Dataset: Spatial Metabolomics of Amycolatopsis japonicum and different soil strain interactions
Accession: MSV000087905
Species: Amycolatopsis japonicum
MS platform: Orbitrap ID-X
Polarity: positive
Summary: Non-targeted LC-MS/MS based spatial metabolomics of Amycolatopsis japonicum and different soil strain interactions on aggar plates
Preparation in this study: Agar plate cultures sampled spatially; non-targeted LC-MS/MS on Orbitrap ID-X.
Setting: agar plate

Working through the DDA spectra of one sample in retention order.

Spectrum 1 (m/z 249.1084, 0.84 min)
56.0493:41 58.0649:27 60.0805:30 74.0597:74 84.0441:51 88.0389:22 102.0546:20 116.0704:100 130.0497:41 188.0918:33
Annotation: C9H17N2O6+; most likely C9H16N2O6 as [M+H]+. No structure assigned. Likely class: Carboxylic acids and derivatives.
Peak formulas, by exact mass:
  188.0918 = C8H14NO4+ (CH3NO2 lost)
  130.0497 = C5H8NO3+
  116.0704 = C5H10NO2+
  102.0546 = C4H8NO2+
  88.0389 = C3H6NO2+
  84.0441 = C4H6NO+
  74.0597 = C3H8NO+
  60.0805 = C3H10N+
  58.0649 = C3H8N+
  56.0493 = C3H6N+
Chance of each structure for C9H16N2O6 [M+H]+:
  gamma-glutamylthreonine, CC(O)C(NC(=O)CCC(N)C(=O)O)C(=O)O 28%
  Glu-Thr, CC(O)C(NC(=O)C(N)CCC(=O)O)C(=O)O 5%
  Thr-Glu, CC(O)C(N)C(=O)NC(CCC(=O)O)C(=O)O 4%
  something else 63%

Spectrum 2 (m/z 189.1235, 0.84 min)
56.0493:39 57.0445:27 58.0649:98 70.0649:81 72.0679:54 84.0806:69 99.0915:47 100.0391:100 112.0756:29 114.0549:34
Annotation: C8H17N2O3+; most likely C8H16N2O3 as [M+H]+. No structure assigned.
Peak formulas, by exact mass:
  114.0549 = C5H8NO2+ (C3H9NO lost)
  112.0756 = C6H10NO+ (C2H7NO2 lost)
  100.0391 = C4H6NO2+ (C4H11NO lost)
  99.0915 = C5H11N2+ (C3H6O3 lost)
  84.0806 = C5H10N+
  70.0649 = C4H8N+
  58.0649 = C3H8N+
  57.0445 = C2H5N2+
  56.0493 = C3H6N+
Chance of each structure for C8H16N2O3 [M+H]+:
  N-alpha-acetyllysine, CC(=O)NC(CCCCN)C(=O)O 14%
  something else 86%

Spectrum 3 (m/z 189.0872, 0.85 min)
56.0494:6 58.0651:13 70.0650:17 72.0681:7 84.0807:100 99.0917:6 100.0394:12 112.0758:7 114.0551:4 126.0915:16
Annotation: Ion formula C7H13N2O4+; adduct and structure open. Possibly formed in the source.
Peak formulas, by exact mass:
  114.0551 = C5H8NO2+ (C2H5NO2 lost)
  112.0758 = C6H10NO+ (CH3NO3 lost)
  100.0394 = C4H6NO2+ (C3H7NO2 lost)
  99.0917 = C5H11N2+ (C2H2O4 lost)
  84.0807 = C5H10N+
  70.0650 = C4H8N+
  58.0651 = C3H8N+
  56.0494 = C3H6N+

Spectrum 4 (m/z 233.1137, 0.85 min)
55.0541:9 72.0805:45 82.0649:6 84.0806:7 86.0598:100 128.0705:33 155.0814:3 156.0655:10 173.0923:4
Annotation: C9H17N2O5+; most likely C9H16N2O5 as [M+H]+. No structure assigned. Likely class: Carboxylic acids and derivatives.
Peak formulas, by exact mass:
  173.0923 = C7H13N2O3+ (C2H4O2 lost)
  156.0655 = C7H10NO3+ (C2H7NO2 lost)
  128.0705 = C6H10NO2+
  86.0598 = C4H8NO+
  84.0806 = C5H10N+
  82.0649 = C5H8N+
  72.0805 = C4H10N+
  55.0541 = C4H7+

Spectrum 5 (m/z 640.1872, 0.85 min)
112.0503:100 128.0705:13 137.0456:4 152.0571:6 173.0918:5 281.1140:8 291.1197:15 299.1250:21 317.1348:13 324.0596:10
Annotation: Ion formula C22H35N5O15P+; adduct and structure open.
Peak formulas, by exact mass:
  324.0596 = C9H15N3O8P+
  299.1250 = C11H24O7P+
  291.1197 = C9H24O8P+
  281.1140 = C11H22O6P+
  173.0918 = C7H13N2O3+
  152.0571 = C5H6N5O+
  128.0705 = C6H10NO2+
  112.0503 = C4H6N3O+

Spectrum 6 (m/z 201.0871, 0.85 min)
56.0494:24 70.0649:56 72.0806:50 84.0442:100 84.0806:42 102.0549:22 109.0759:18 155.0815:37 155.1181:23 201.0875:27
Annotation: Ion formula C8H13N2O4+; adduct and structure open. Likely class: Carboxylic acids and derivatives.
Peak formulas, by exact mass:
  201.0875 = C8H13N2O4+ precursor
  155.0815 = C7H11N2O2+ (CH2O2 lost)
  109.0759 = C6H9N2+ (C2H4O4 lost)
  102.0549 = C4H8NO2+ (C4H5NO2 lost)
  84.0806 = C5H10N+
  84.0442 = C4H6NO+
  72.0806 = C4H10N+
  70.0649 = C4H8N+
  56.0494 = C3H6N+
Chance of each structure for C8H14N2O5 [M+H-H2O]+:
  Alanine glutamate, CC(N)C(=O)NC(CCC(=O)O)C(=O)O 14%
  something else 86%

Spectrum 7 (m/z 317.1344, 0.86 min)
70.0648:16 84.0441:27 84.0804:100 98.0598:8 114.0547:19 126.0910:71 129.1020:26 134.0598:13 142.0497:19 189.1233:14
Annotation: Ion formula C13H21N2O7+; adduct and structure open. Likely class: Carboxylic acids and derivatives.
Peak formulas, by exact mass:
  189.1233 = C8H17N2O3+
  142.0497 = C6H8NO3+
  134.0598 = C8H8NO+
  129.1020 = C6H13N2O+
  126.0910 = C7H12NO+
  114.0547 = C5H8NO2+
  98.0598 = C5H8NO+
  84.0804 = C5H10N+
  84.0441 = C4H6NO+
  70.0648 = C4H8N+

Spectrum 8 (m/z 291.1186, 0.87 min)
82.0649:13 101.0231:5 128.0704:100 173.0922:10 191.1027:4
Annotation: Ion formula C11H19N2O7+; adduct and structure open. Likely class: Carboxylic acids and derivatives.
Peak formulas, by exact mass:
  191.1027 = C7H15N2O4+
  173.0922 = C7H13N2O3+
  128.0704 = C6H10NO2+
  101.0231 = C4H5O3+
  82.0649 = C5H8N+

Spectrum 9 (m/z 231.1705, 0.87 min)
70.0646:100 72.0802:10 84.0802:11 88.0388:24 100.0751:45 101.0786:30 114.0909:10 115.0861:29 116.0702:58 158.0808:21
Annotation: C11H23N2O3+; most likely C11H22N2O3 as [M+H]+. No structure assigned. Likely class: Carboxylic acids and derivatives.
Peak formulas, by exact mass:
  158.0808 = C7H12NO3+ (C4H11N lost)
  116.0702 = C5H10NO2+
  115.0861 = C5H11N2O+
  114.0909 = C6H12NO+
  100.0751 = C5H10NO+
  88.0388 = C3H6NO2+
  84.0802 = C5H10N+
  72.0802 = C4H10N+
  70.0646 = C4H8N+

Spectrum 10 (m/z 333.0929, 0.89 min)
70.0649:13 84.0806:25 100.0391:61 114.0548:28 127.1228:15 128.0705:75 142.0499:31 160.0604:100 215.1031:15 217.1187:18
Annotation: C12H17N2O9+; most likely C12H16N2O9 as [M+H]+. No structure assigned.
Peak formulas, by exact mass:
  217.1187 = C9H17N2O4+
  215.1031 = C9H15N2O4+
  160.0604 = C6H10NO4+
  142.0499 = C6H8NO3+
  128.0705 = C6H10NO2+
  114.0548 = C5H8NO2+
  100.0391 = C4H6NO2+
  84.0806 = C5H10N+
  70.0649 = C4H8N+
Chance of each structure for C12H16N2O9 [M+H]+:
  O=C(O)CC(C(=O)O)N1CCN(C(CC(=O)O)C(=O)O)C(=O)C1 (in silico) 20%
  something else 80%

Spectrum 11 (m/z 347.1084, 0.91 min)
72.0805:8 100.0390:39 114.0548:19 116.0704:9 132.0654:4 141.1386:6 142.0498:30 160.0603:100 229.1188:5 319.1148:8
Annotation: Tentative composition C13H19N2O9+.
Peak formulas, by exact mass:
  229.1188 = C10H17N2O4+
  160.0603 = C6H10NO4+
  142.0498 = C6H8NO3+
  132.0654 = C5H10NO3+
  116.0704 = C5H10NO2+
  114.0548 = C5H8NO2+
  100.0390 = C4H6NO2+
  72.0805 = C4H10N+

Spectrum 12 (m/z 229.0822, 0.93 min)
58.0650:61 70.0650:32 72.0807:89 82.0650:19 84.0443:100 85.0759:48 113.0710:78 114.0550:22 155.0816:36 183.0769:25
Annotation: Ion formula C9H13N2O5+; adduct and structure open. Likely class: Carboxylic acids and derivatives.
Peak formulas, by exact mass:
  183.0769 = C8H11N2O3+ (CH2O2 lost)
  155.0816 = C7H11N2O2+ (C2H2O3 lost)
  114.0550 = C5H8NO2+
  113.0710 = C5H9N2O+
  85.0759 = C4H9N2+
  84.0443 = C4H6NO+
  82.0650 = C5H8N+
  72.0807 = C4H10N+
  70.0650 = C4H8N+
  58.0650 = C3H8N+

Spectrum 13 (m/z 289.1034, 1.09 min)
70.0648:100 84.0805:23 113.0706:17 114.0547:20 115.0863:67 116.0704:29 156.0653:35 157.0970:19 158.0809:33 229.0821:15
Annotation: Best formula C11H16N2O7 as [M+H]+; not identified further.
Peak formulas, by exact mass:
  229.0821 = C9H13N2O5+ (C2H4O2 lost)
  158.0809 = C7H12NO3+
  157.0970 = C7H13N2O2+
  156.0653 = C7H10NO3+
  116.0704 = C5H10NO2+
  115.0863 = C5H11N2O+
  114.0547 = C5H8NO2+
  113.0706 = C5H9N2O+
  84.0805 = C5H10N+
  70.0648 = C4H8N+

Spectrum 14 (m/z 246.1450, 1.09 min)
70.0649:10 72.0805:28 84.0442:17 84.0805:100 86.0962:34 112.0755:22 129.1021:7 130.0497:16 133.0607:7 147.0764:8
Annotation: C10H20N3O4+; most likely C10H19N3O4 as [M+H]+. No structure assigned. Likely class: Carboxylic acids and derivatives.
Peak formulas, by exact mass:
  147.0764 = C5H11N2O3+ (C5H9NO lost)
  133.0607 = C4H9N2O3+
  130.0497 = C5H8NO3+
  129.1021 = C6H13N2O+
  112.0755 = C6H10NO+
  86.0962 = C5H12N+
  84.0805 = C5H10N+
  84.0442 = C4H6NO+
  72.0805 = C4H10N+
  70.0649 = C4H8N+

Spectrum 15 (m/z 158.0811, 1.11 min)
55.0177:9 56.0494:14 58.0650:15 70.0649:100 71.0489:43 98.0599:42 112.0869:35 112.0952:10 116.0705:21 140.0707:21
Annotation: Ion formula C7H12NO3+; adduct and structure open.
Peak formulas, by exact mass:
  140.0707 = C7H10NO2+ (H2O lost)
  116.0705 = C5H10NO2+ (C2H2O lost)
  98.0599 = C5H8NO+ (C2H4O2 lost)
  71.0489 = C4H7O+ (C3H5NO2 lost)
  70.0649 = C4H8N+ (C3H4O3 lost)
  58.0650 = C3H8N+
  56.0494 = C3H6N+
  55.0177 = C3H3O+

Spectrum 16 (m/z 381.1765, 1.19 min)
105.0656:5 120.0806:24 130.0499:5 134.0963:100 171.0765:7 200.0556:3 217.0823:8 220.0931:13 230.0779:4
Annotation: C17H25N4O6+; most likely C17H24N4O6 as [M+H]+. No structure assigned.
Peak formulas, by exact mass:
  220.0931 = C7H14N3O5+
  217.0823 = C8H13N2O5+
  171.0765 = C7H11N2O3+
  134.0963 = C9H12N+
  130.0499 = C5H8NO3+
  120.0806 = C8H10N+
  105.0656 = C3H9N2O2+

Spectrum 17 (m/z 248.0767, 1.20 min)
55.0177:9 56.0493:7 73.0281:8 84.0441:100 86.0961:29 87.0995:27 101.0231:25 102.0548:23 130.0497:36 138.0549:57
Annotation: C9H14NO7+; most likely C9H13NO7 as [M+H]+. No structure assigned. Likely class: Carboxylic acids and derivatives.
Peak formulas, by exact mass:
  138.0549 = C7H8NO2+
  130.0497 = C5H8NO3+
  102.0548 = C4H8NO2+
  101.0231 = C4H5O3+
  86.0961 = C5H12N+
  84.0441 = C4H6NO+
  73.0281 = C3H5O2+
  56.0493 = C3H6N+
  55.0177 = C3H3O+
Chance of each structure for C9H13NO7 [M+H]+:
  N(2)-Succinylglutamate, O=C(O)CCC(=O)NC(CCC(=O)O)C(=O)O 49%
  something else 51%

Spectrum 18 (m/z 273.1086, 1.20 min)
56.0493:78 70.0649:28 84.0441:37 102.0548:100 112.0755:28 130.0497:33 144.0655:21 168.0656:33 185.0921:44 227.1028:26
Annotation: Ion formula C11H17N2O6+; adduct and structure open. Likely class: Carboxylic acids and derivatives.
Peak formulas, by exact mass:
  227.1028 = C10H15N2O4+ (CH2O2 lost)
  185.0921 = C8H13N2O3+ (C3H4O3 lost)
  168.0656 = C8H10NO3+
  144.0655 = C6H10NO3+
  130.0497 = C5H8NO3+
  112.0755 = C6H10NO+
  102.0548 = C4H8NO2+
  84.0441 = C4H6NO+
  70.0649 = C4H8N+
  56.0493 = C3H6N+

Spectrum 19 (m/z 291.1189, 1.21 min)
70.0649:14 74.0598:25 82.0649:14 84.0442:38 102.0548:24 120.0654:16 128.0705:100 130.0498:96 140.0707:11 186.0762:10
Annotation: C11H19N2O7+; most likely C11H18N2O7 as [M+H]+. No structure assigned. Likely class: Carboxylic acids and derivatives.
Peak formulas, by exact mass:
  186.0762 = C8H12NO4+
  140.0707 = C7H10NO2+
  130.0498 = C5H8NO3+
  128.0705 = C6H10NO2+
  120.0654 = C4H10NO3+
  102.0548 = C4H8NO2+
  84.0442 = C4H6NO+
  82.0649 = C5H8N+
  74.0598 = C3H8NO+
  70.0649 = C4H8N+
Chance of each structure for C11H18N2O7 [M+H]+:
  CC(=O)NC(CCC(=O)NC(C(=O)O)C(C)O)C(=O)O (in silico) 13%
  something else 87%

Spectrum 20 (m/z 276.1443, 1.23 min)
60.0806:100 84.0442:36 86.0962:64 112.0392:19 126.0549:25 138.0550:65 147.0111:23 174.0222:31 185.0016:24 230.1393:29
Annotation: Ion formula C12H22NO6+; adduct and structure open.
Peak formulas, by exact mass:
  230.1393 = C11H20NO4+ (CH2O2 lost)
  138.0550 = C7H8NO2+
  126.0549 = C6H8NO2+
  112.0392 = C5H6NO2+
  86.0962 = C5H12N+
  84.0442 = C4H6NO+
  60.0806 = C3H10N+

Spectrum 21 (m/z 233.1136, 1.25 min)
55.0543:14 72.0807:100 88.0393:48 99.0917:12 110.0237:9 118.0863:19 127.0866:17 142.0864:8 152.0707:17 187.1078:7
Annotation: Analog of aspartylleucine (CC(C)CC(NC(=O)C(N)CC(=O)O)C(=O)O); mass difference -14.0157, -CH2. Formula C9H16N2O5, [M+H]+. The formula is firmer than the structure.
Peak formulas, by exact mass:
  187.1078 = C8H15N2O3+ (CH2O2 lost)
  152.0707 = C8H10NO2+ (CH7NO3 lost)
  142.0864 = C7H12NO2+ (C2H5NO3 lost)
  127.0866 = C6H11N2O+
  118.0863 = C5H12NO2+
  110.0237 = C5H4NO2+
  99.0917 = C5H11N2+
  88.0393 = C3H6NO2+
  72.0807 = C4H10N+
  55.0543 = C4H7+

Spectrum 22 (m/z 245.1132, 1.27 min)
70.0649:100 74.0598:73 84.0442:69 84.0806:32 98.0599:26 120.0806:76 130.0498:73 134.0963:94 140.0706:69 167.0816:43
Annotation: Ion formula C10H17N2O5+; adduct and structure open. Likely class: Carboxylic acids and derivatives.
Peak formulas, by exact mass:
  167.0816 = C8H11N2O2+ (C2H6O3 lost)
  140.0706 = C7H10NO2+
  134.0963 = C9H12N+
  130.0498 = C5H8NO3+
  120.0806 = C8H10N+
  98.0599 = C5H8NO+
  84.0806 = C5H10N+
  84.0442 = C4H6NO+
  74.0598 = C3H8NO+
  70.0649 = C4H8N+

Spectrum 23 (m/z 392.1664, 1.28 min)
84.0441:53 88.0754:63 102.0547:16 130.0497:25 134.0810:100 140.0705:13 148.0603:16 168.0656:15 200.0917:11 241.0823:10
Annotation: C15H26N3O9+; most likely C15H25N3O9 as [M+H]+. No structure assigned. Likely class: Carboxylic acids and derivatives.
Peak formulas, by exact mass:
  241.0823 = C10H13N2O5+
  200.0917 = C9H14NO4+
  168.0656 = C8H10NO3+
  148.0603 = C5H10NO4+
  140.0705 = C7H10NO2+
  134.0810 = C5H12NO3+
  130.0497 = C5H8NO3+
  102.0547 = C4H8NO2+
  88.0754 = C4H10NO+
  84.0441 = C4H6NO+

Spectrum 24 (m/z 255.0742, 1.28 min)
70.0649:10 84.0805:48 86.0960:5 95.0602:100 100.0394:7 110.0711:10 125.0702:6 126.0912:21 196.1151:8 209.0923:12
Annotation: C9H16KN2O4+; most likely C9H16N2O4 as [M+K]+. No structure assigned. Likely class: Carboxylic acids and derivatives. This ion alone may not settle the call.
Peak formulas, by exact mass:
  126.0912 = C7H12NO+
  125.0702 = C6H9N2O+
  100.0394 = C4H6NO2+
  95.0602 = C5H7N2+
  86.0960 = C5H12N+
  84.0805 = C5H10N+
  70.0649 = C4H8N+

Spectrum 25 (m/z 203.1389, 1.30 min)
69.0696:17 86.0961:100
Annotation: Ion formula C9H19N2O3+; adduct and structure open. Likely class: Carboxylic acids and derivatives.
Peak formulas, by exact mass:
  86.0961 = C5H12N+
  69.0696 = C5H9+

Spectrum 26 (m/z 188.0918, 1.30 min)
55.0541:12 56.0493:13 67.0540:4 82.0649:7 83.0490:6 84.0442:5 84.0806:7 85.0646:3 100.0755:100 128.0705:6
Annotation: Ion formula C8H14NO4+; adduct and structure open. Likely class: Carboxylic acids and derivatives.
Peak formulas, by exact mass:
  128.0705 = C6H10NO2+ (C2H4O2 lost)
  100.0755 = C5H10NO+ (C3H4O3 lost)
  84.0806 = C5H10N+
  84.0442 = C4H6NO+
  83.0490 = C5H7O+
  82.0649 = C5H8N+
  56.0493 = C3H6N+
  55.0541 = C4H7+

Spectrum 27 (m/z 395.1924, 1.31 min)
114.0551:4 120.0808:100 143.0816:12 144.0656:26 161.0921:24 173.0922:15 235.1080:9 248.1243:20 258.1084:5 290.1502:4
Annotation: C18H27N4O6+; most likely C18H26N4O6 as [M+H]+. No structure assigned. Likely class: Carboxylic acids and derivatives.
Peak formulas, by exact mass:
  258.1084 = C10H16N3O5+
  248.1243 = C9H18N3O5+
  235.1080 = C12H15N2O3+
  173.0922 = C7H13N2O3+
  161.0921 = C6H13N2O3+
  144.0656 = C6H10NO3+
  143.0816 = C6H11N2O2+
  120.0808 = C8H10N+
  114.0551 = C5H8NO2+

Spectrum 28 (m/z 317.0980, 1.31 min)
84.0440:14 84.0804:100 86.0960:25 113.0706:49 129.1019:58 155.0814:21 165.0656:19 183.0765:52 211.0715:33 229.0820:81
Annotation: Ion formula C12H17N2O8+; adduct and structure open.
Peak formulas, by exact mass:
  229.0820 = C9H13N2O5+ (C3H4O3 lost)
  211.0715 = C9H11N2O4+
  183.0765 = C8H11N2O3+
  165.0656 = C8H9N2O2+
  155.0814 = C7H11N2O2+
  129.1019 = C6H13N2O+
  113.0706 = C5H9N2O+
  86.0960 = C5H12N+
  84.0804 = C5H10N+
  84.0440 = C4H6NO+

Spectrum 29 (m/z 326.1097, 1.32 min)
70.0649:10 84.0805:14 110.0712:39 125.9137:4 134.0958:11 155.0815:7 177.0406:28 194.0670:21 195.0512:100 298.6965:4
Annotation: Tentative composition C12H16N5O6+.
Peak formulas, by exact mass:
  195.0512 = C7H7N4O3+
  194.0670 = C7H8N5O2+
  177.0406 = C7H5N4O2+
  155.0815 = C7H11N2O2+
  134.0958 = C9H12N+
  110.0712 = C5H8N3+
  84.0805 = C5H10N+
  70.0649 = C4H8N+

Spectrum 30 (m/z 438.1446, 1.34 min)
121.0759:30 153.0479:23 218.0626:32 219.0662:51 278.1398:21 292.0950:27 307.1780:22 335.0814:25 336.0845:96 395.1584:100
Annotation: Unknown.

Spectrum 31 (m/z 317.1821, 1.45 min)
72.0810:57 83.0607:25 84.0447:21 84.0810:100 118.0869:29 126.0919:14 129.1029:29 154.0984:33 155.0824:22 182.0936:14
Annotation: C13H25N4O5+; most likely C13H24N4O5 as [M+H]+. No structure assigned.
Peak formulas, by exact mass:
  182.0936 = C10H14O3+•
  129.1029 = C6H13N2O+
  126.0919 = C7H12NO+
  118.0869 = C5H12NO2+
  84.0810 = C5H10N+
  84.0447 = C4H6NO+
  83.0607 = C4H7N2+
  72.0810 = C4H10N+
Chance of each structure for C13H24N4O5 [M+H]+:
  Gln-Ala-Val, CC(NC(=O)C(N)CCC(N)=O)C(=O)NC(C(=O)O)C(C)C 49%
  something else 51%

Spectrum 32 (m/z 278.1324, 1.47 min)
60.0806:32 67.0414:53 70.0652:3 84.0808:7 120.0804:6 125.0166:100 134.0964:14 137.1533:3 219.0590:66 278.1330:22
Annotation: The ion is best explained as C14H20N3OS+.
Peak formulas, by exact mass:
  278.1330 = C14H20N3OS+ precursor
  219.0590 = C11H11N2OS+ (C3H9N lost)
  134.0964 = C9H12N+
  125.0166 = C5H5N2S+
  120.0804 = C8H10N+
  84.0808 = C5H10N+
  60.0806 = C3H10N+

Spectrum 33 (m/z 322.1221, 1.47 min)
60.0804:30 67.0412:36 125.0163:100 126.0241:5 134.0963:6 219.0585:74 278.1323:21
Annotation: Level 4: C15H19N3O3S | [M+H]+.
Peak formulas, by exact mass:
  278.1323 = C14H20N3OS+ (CO2 lost)
  219.0585 = C11H11N2OS+
  134.0963 = C9H12N+
  125.0163 = C5H5N2S+
  60.0804 = C3H10N+

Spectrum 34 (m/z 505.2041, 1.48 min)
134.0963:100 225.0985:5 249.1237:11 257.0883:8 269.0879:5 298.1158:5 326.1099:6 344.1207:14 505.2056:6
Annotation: Not annotated.

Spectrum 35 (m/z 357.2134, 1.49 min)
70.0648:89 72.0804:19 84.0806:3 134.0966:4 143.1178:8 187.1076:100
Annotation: C16H29N4O5+; most likely C16H28N4O5 as [M+H]+. No structure assigned. Likely class: Polypeptides.
Peak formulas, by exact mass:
  187.1076 = C8H15N2O3+
  143.1178 = C7H15N2O+
  72.0804 = C4H10N+
  70.0648 = C4H8N+
Chance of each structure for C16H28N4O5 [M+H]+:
  CC(NC(=O)C1CCCN1C(=O)C(C)NC(=O)C(N)C(C)C)C(=O)O 48%
  CC(N)C(=O)NC(C(=O)N1CCCC1C(=O)NC(C)C(=O)O)C(C)C 15%
  something else 37%

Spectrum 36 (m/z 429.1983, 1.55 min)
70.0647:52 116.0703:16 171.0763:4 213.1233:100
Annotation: C18H29N4O8+; most likely C18H28N4O8 as [M+H]+. No structure assigned. Likely class: Polypeptides.
Peak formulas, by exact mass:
  213.1233 = C10H17N2O3+
  116.0703 = C5H10NO2+
  70.0647 = C4H8N+
Chance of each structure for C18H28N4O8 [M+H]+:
  CC(O)C(N)C(=O)NC(CC(=O)O)C(=O)N1CCCC1C(=O)N1CCCC1C(=O)O (in silico) 15%
  CC(O)C(NC(=O)C(N)CC(=O)O)C(=O)N1CCCC1C(=O)N1CCCC1C(=O)O (in silico) 4%
  something else 81%

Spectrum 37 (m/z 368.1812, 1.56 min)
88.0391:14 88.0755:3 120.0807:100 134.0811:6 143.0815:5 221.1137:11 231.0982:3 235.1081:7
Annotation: C17H26N3O6+; most likely C17H25N3O6 as [M+H]+. No structure assigned. Likely class: Carboxylic acids and derivatives.
Peak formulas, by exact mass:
  235.1081 = C12H15N2O3+
  221.1137 = C8H17N2O5+
  143.0815 = C6H11N2O2+
  134.0811 = C5H12NO3+
  120.0807 = C8H10N+
  88.0391 = C3H6NO2+

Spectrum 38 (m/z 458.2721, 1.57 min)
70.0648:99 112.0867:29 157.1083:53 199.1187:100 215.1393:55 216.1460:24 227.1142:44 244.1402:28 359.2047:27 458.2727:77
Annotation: C19H36N7O6+; most likely C19H35N7O6 as [M+H]+. No structure assigned. Likely class: Polypeptides.
Peak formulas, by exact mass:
  458.2727 = C19H36N7O6+ precursor
  359.2047 = C16H29N3O6+•
  244.1402 = C9H18N5O3+
  227.1142 = C9H15N4O3+
  216.1460 = C8H18N5O2+
  215.1393 = C10H19N2O3+
  199.1187 = C8H15N4O2+
  157.1083 = C6H13N4O+
  112.0867 = C5H10N3+
  70.0648 = C4H8N+
Chance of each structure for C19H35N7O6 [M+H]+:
  CC(C)C(NC(=O)C1CCCN1C(=O)C(CO)NC(=O)C(N)CCCNC(=N)N)C(=O)O (in silico) 11%
  something else 89%
